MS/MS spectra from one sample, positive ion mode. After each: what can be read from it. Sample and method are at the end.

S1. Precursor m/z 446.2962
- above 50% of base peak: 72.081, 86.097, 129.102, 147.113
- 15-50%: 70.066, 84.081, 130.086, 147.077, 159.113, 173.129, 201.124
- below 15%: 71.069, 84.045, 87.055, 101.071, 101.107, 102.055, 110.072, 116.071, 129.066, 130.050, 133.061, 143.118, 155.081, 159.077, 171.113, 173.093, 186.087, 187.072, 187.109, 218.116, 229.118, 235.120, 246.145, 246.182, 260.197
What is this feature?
C20H40N5O6+; most likely C20H39N5O6 as [M+H]+. No structure assigned. Class: Polypeptides. (p = 0.91). RT 0.4 min.
Peak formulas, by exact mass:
  70.066 C4H8N+
  72.081 C4H10N+
  84.045 C4H6NO+
  84.081 C5H10N+
  86.097 C5H12N+
  87.055 C3H7N2O+
  101.071 C4H9N2O+
  102.055 C4H8NO2+
  110.072 C5H8N3+
  116.071 C5H10NO2+
  129.102 C6H13N2O+
  130.050 C5H8NO3+
  130.086 C6H12NO2+
  133.061 C4H9N2O3+
  143.118 C7H15N2O+
  147.077 C5H11N2O3+
  147.113 C6H15N2O2+
  159.077 C6H11N2O3+
  159.113 C7H15N2O2+
  171.113 C8H15N2O2+
  173.093 C7H13N2O3+
  173.129 C8H17N2O2+
  187.072 C7H11N2O4+
  187.109 C8H15N2O3+
  201.124 C9H17N2O3+
  246.145 C10H20N3O4+
  246.182 C11H24N3O3+
  260.197 C12H26N3O3+

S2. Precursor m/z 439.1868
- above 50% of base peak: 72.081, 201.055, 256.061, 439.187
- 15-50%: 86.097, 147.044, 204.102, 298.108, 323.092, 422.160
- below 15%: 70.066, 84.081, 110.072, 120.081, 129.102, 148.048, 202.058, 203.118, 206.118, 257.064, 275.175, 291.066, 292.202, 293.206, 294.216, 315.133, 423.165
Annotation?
Tentative composition C24H27N2O6+. (p = 0.88). RT 2.8 min.
Peak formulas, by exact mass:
  70.066 C4H8N+
  72.081 C4H10N+
  84.081 C5H10N+
  86.097 C5H12N+
  120.081 C8H10N+
  129.102 C6H13N2O+
  147.044 C9H7O2+
  201.055 C12H9O3+
  203.118 C12H15N2O+
  204.102 C12H14NO2+
  206.118 C12H16NO2+
  256.061 C14H10NO4+
  275.175 C16H23N2O2+
  291.066 C18H11O4+
  298.108 C17H16NO4+
  315.133 C17H19N2O4+
  323.092 C19H15O5+
  422.160 C24H24NO6+
  439.187 precursor

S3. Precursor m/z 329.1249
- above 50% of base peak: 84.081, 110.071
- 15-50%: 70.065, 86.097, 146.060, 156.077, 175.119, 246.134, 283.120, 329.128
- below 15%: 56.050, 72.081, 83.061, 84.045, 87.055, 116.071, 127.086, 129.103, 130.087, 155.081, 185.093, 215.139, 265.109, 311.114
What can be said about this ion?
C16H17N4O4+; most likely C16H16N4O4 as [M+H]+. No structure assigned. Class: Carboxylic acids and derivatives. (p = 0.95). RT 0.5 min.
Peak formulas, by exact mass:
  70.065 C4H8N+
  72.081 C4H10N+
  84.081 C5H10N+
  87.055 C3H7N2O+
  110.071 C5H8N3+
  116.071 C5H10NO2+
  127.086 C6H11N2O+
  130.087 C6H12NO2+
  146.060 C9H8NO+
  155.081 C7H11N2O2+
  156.077 C6H10N3O2+
  185.093 C8H13N2O3+
  283.120 C15H15N4O2+
  329.128 precursor

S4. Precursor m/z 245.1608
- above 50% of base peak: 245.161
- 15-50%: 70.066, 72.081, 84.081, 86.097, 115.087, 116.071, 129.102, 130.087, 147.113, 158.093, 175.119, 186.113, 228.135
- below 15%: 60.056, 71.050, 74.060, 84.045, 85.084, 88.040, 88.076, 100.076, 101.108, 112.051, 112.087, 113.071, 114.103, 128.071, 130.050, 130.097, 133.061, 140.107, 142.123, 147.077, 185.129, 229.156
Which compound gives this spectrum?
C10H21N4O3+; most likely C10H20N4O3 as [M+H]+. No structure assigned. (p = 0.87). RT 0.4 min.
Chance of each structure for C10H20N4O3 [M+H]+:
  C4:0 N-Acyl Arginine, CCCC(=O)NC(CCCNC(=N)N)C(=O)O (in silico) (7%)
  CC(C)C(=O)NC(CCCNC(=N)N)C(=O)O (in silico) (4%)
  none of these (89%)
Peak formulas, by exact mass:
  70.066 C4H8N+
  71.050 C4H7O+
  72.081 C4H10N+
  74.060 C3H8NO+
  84.045 C4H6NO+
  84.081 C5H10N+
  86.097 C5H12N+
  88.040 C3H6NO2+
  88.076 C4H10NO+
  100.076 C5H10NO+
  101.108 C5H13N2+
  112.051 C4H6N3O+
  112.087 C5H10N3+
  113.071 C5H9N2O+
  114.103 C5H12N3+
  115.087 C5H11N2O+
  116.071 C5H10NO2+
  128.071 C6H10NO2+
  129.102 C6H13N2O+
  130.050 C5H8NO3+
  130.087 C6H12NO2+
  130.097 C5H12N3O+
  133.061 C4H9N2O3+
  140.107 C8H14NO+
  142.123 C8H16NO+
  147.077 C5H11N2O3+
  147.113 C6H15N2O2+
  158.093 C6H12N3O2+
  175.119 C6H15N4O2+
  185.129 C9H17N2O2+
  186.113 C9H16NO3+
  228.135 C10H18N3O3+
  245.161 precursor

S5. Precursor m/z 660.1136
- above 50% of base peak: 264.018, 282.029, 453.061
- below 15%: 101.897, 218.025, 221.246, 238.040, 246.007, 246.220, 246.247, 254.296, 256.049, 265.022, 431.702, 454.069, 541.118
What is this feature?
No confident match or formula. RT 1.3 min.

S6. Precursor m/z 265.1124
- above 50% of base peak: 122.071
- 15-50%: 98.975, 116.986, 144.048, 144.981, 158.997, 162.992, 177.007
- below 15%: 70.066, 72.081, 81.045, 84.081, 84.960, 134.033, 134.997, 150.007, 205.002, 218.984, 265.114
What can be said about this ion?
Ion formula C12H17N4OS+; adduct and structure open. (p = 1.00). RT 0.2 min.
Peak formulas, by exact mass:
  70.066 C4H8N+
  72.081 C4H10N+
  84.081 C5H10N+
  122.071 C6H8N3+
  144.048 C6H10NOS+
  265.114 precursor

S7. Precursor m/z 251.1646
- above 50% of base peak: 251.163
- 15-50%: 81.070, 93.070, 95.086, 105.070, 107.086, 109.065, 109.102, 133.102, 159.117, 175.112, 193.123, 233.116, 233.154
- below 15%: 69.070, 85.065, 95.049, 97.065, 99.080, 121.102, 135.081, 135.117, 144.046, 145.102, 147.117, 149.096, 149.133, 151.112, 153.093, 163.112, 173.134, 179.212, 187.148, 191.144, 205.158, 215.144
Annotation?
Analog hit: Dihydroartemisinin | CC1CCC2C(C)C(O)OC3OC4(C)CCC1C32OO4 | [M+H-2H2O]+ | delta +2.0157 | +H2. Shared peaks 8, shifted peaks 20. Ion formula C15H23O3+. The scaffold is a hypothesis. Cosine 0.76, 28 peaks. RT 2.7 min.
Peak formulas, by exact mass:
  69.070 C5H9+
  81.070 C6H9+
  85.065 C5H9O+
  93.070 C7H9+
  95.049 C6H7O+
  95.086 C7H11+
  97.065 C6H9O+
  99.080 C6H11O+
  105.070 C8H9+
  107.086 C8H11+
  109.065 C7H9O+
  109.102 C8H13+
  121.102 C9H13+
  133.102 C10H13+
  135.081 C9H11O+
  135.117 C10H15+
  145.102 C11H13+
  147.117 C11H15+
  149.096 C10H13O+
  149.133 C11H17+
  151.112 C10H15O+
  159.117 C12H15+
  163.112 C11H15O+
  173.134 C13H17+
  175.112 C12H15O+
  187.148 C14H19+
  191.144 C13H19O+
  193.123 C12H17O2+
  215.144 C15H19O+
  233.154 C15H21O2+
  251.163 precursor

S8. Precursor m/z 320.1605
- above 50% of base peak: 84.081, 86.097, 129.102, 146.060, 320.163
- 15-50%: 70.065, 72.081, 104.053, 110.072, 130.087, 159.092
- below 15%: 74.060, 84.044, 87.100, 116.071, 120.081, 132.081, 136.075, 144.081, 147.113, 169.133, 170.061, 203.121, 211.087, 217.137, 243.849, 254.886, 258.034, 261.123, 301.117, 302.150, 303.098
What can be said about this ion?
C16H22N3O4+; most likely C16H21N3O4 as [M+H]+. No structure assigned. (p = 0.88). RT 0.5 min.
Chance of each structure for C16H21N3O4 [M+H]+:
  NCCCCC(NC(=O)Cc1c[nH]c2ccc(O)cc12)C(=O)O (in silico) (12%)
  NCCCC(NC(Cc1c[nH]c2ccccc12)C(=O)O)C(=O)O (4%)
  none of these (84%)
Peak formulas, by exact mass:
  70.065 C4H8N+
  72.081 C4H10N+
  74.060 C3H8NO+
  84.044 C4H6NO+
  84.081 C5H10N+
  86.097 C5H12N+
  110.072 C5H8N3+
  116.071 C5H10NO2+
  120.081 C8H10N+
  129.102 C6H13N2O+
  130.087 C6H12NO2+
  132.081 C9H10N+
  136.075 C8H10NO+
  144.081 C10H10N+
  146.060 C9H8NO+
  147.113 C6H15N2O2+
  159.092 C10H11N2+
  169.133 C9H17N2O+
  170.061 C11H8NO+
  211.087 C13H11N2O+
  261.123 C14H17N2O3+
  302.150 C16H20N3O3+
  320.163 precursor

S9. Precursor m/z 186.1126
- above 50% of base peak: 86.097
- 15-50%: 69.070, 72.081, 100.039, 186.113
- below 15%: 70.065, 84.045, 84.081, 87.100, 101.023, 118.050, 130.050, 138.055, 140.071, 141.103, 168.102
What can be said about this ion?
Ion formula C9H16NO3+; adduct and structure open. (p = 1.00). RT 0.6 min.
Peak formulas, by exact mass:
  69.070 C5H9+
  70.065 C4H8N+
  72.081 C4H10N+
  84.045 C4H6NO+
  86.097 C5H12N+
  100.039 C4H6NO2+
  101.023 C4H5O3+
  130.050 C5H8NO3+
  138.055 C7H8NO2+
  140.071 C7H10NO2+
  168.102 C9H14NO2+
  186.113 precursor

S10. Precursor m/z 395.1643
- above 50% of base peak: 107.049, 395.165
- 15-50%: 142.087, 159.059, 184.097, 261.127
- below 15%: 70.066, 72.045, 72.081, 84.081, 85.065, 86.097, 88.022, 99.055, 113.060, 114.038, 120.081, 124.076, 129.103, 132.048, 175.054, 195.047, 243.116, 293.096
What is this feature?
Ion formula C19H27N2O5S+; adduct and structure open. (p = 0.91). RT 3.2 min.
Peak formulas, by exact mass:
  70.066 C4H8N+
  72.045 C3H6NO+
  72.081 C4H10N+
  85.065 C5H9O+
  86.097 C5H12N+
  88.022 C3H6NS+
  99.055 C4H7N2O+
  107.049 C7H7O+
  114.038 C5H8NS+
  120.081 C8H10N+
  124.076 C7H10NO+
  132.048 C5H10NOS+
  142.087 C7H12NO2+
  159.059 C6H11N2OS+
  184.097 C9H14NO3+
  243.116 C11H19N2O2S+
  261.127 C11H21N2O3S+
  293.096 C14H17N2O3S+
  395.165 precursor

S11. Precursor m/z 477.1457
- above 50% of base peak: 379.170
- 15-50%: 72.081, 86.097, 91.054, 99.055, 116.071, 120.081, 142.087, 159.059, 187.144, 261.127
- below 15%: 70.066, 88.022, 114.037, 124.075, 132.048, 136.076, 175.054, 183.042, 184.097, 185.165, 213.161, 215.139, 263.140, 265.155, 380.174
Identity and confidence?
C19H30N2O8PS+; most likely C19H29N2O8PS as [M+H]+. No structure assigned. Class: Carboxylic acids and derivatives. (p = 0.96). RT 3.3 min.
Chance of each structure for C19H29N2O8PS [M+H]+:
  CC(C)(COP(=O)(O)O)C(O)C(=O)NCCC(=O)NCCSC(=O)Cc1ccccc1 (in silico) (22%)
  none of these (78%)
Peak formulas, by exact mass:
  70.066 C4H8N+
  72.081 C4H10N+
  86.097 C5H12N+
  88.022 C3H6NS+
  91.054 C7H7+
  99.055 C4H7N2O+
  114.037 C5H8NS+
  116.071 C5H10NO2+
  120.081 C8H10N+
  132.048 C5H10NOS+
  136.076 C8H10NO+
  142.087 C7H12NO2+
  159.059 C6H11N2OS+
  183.042 C5H12O5P+
  184.097 C9H14NO3+
  185.165 C10H21N2O+
  187.144 C9H19N2O2+
  213.161 C11H21N2O2+
  215.139 C10H19N2O3+
  263.140 C14H19N2O3+
  265.155 C14H21N2O3+
  379.170 C19H27N2O4S+

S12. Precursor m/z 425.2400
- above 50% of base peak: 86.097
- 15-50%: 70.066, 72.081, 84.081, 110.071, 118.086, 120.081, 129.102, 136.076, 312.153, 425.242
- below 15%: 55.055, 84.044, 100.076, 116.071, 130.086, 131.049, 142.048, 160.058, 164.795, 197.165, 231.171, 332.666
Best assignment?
Ion formula C20H33N4O6+; adduct and structure open. This ion alone may not settle the call. (p = 0.92). RT 2.8 min.
Peak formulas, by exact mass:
  55.055 C4H7+
  70.066 C4H8N+
  72.081 C4H10N+
  84.044 C4H6NO+
  84.081 C5H10N+
  86.097 C5H12N+
  100.076 C5H10NO+
  110.071 C5H8N3+
  116.071 C5H10NO2+
  118.086 C5H12NO2+
  120.081 C8H10N+
  129.102 C6H13N2O+
  130.086 C6H12NO2+
  131.049 C9H7O+
  136.076 C8H10NO+
  197.165 C11H21N2O+
  231.171 C11H23N2O3+
  425.242 precursor

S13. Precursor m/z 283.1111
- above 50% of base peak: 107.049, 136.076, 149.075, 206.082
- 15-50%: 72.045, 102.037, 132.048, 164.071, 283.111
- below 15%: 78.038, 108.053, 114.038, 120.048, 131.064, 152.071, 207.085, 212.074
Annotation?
C13H19N2O3S+; most likely C13H18N2O3S as [M+H]+. No structure assigned. (p = 1.00). RT 3.2 min.
Chance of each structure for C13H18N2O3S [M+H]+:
  O=C(CCN=C(O)Cc1ccc(O)cc1)NCCS (in silico) (12%)
  none of these (88%)
Peak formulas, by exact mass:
  72.045 C3H6NO+
  78.038 C2H8NS+
  102.037 C4H8NS+
  107.049 C7H7O+
  114.038 C5H8NS+
  120.048 C4H10NOS+
  131.064 C5H11N2S+
  132.048 C5H10NOS+
  136.076 C8H10NO+
  149.075 C5H13N2OS+
  164.071 C9H10NO2+
  206.082 C11H12NO3+
  283.111 precursor

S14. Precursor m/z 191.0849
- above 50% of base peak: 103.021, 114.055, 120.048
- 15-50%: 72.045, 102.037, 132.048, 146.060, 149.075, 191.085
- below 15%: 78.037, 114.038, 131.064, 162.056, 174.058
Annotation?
C7H15N2O2S+; most likely C7H14N2O2S as [M+H]+. No structure assigned. (p = 0.89). RT 2.3 min.
Chance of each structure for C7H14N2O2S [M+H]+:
  S-[2-(3-aminopropanoylamino)ethyl] ethanethioate, CC(=O)SCCNC(=O)CCN (38%)
  CC(=O)NCCC(=O)SCCN (in silico) (4%)
  none of these (58%)
Peak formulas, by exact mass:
  72.045 C3H6NO+
  78.037 C2H8NS+
  102.037 C4H8NS+
  103.021 C4H7OS+
  114.038 C5H8NS+
  114.055 C5H8NO2+
  120.048 C4H10NOS+
  131.064 C5H11N2S+
  132.048 C5H10NOS+
  149.075 C5H13N2OS+
  174.058 C7H12NO2S+
  191.085 precursor

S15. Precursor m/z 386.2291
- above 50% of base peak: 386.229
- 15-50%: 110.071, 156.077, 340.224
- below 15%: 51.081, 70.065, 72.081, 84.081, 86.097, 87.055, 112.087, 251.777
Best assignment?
Tentative composition C18H32N3O6+. (p = 0.89). RT 1.2 min.
Peak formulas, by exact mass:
  70.065 C4H8N+
  72.081 C4H10N+
  84.081 C5H10N+
  86.097 C5H12N+
  87.055 C3H7N2O+
  110.071 C5H8N3+
  112.087 C5H10N3+
  156.077 C6H10N3O2+
  340.224 C17H30N3O4+
  386.229 precursor

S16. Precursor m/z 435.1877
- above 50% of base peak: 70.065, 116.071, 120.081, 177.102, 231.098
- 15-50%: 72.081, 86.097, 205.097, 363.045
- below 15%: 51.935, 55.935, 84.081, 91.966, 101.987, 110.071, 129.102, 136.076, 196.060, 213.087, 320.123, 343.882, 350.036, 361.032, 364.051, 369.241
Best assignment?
C20H27N4O7+; most likely C20H26N4O7 as [M+H]+. No structure assigned. (p = 0.96). RT 2.1 min.
Chance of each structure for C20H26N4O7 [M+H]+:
  NCC(=O)NC(Cc1ccccc1)C(=O)NC(CC(=O)O)C(=O)N1CCCC1C(=O)O (in silico) (22%)
  none of these (78%)
Peak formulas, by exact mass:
  70.065 C4H8N+
  72.081 C4H10N+
  84.081 C5H10N+
  86.097 C5H12N+
  110.071 C5H8N3+
  116.071 C5H10NO2+
  120.081 C8H10N+
  129.102 C6H13N2O+
  136.076 C8H10NO+
  177.102 C10H13N2O+
  196.060 C9H10NO4+
  205.097 C11H13N2O2+
  213.087 C9H13N2O4+
  231.098 C9H15N2O5+

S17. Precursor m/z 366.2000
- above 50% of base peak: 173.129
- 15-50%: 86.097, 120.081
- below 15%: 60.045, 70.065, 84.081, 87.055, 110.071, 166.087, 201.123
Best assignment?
Ion formula C16H29N3NaO5+; adduct and structure open. This ion alone may not settle the call. (p = 0.90). RT 2.9 min.
Peak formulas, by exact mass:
  70.065 C4H8N+
  84.081 C5H10N+
  86.097 C5H12N+
  87.055 C3H7N2O+
  110.071 C5H8N3+
  120.081 C8H10N+
  166.087 C9H12NO2+
  173.129 C8H17N2O2+
  201.123 C9H17N2O3+

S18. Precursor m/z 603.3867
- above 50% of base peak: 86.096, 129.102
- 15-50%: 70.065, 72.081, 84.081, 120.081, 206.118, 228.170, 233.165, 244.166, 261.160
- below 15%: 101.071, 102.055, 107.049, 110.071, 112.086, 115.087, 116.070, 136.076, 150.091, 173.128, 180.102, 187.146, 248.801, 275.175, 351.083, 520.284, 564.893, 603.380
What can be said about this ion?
C31H51N6O6+; most likely C31H50N6O6 as [M+H]+. No structure assigned. (p = 0.96). RT 2.6 min.
Chance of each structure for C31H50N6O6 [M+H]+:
  CCC(C)C(NC(=O)C(N)Cc1ccccc1)C(=O)NC(C(=O)NC(CCCCN)C(=O)N1CCCC1C(=O)O)C(C)C (in silico) (7%)
  CCC(C)C(N)C(=O)NC(Cc1ccccc1)C(=O)NC(C(=O)NC(CCCCN)C(=O)N1CCCC1C(=O)O)C(C)C (in silico) (4%)
  none of these (89%)
Peak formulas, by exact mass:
  70.065 C4H8N+
  72.081 C4H10N+
  84.081 C5H10N+
  86.096 C5H12N+
  107.049 C7H7O+
  110.071 C5H8N3+
  116.070 C5H10NO2+
  120.081 C8H10N+
  129.102 C6H13N2O+
  136.076 C8H10NO+
  150.091 C9H12NO+
  180.102 C10H14NO2+
  206.118 C12H16NO2+
  228.170 C11H22N3O2+
  233.165 C14H21N2O+
  244.166 C11H22N3O3+
  261.160 C15H21N2O2+
  603.380 precursor

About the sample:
Organism: Mus musculus
Acquired on: Q Exactive
Sample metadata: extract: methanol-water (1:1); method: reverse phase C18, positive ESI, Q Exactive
Project: ABX 3D Mouse Plates 1-16
Accession: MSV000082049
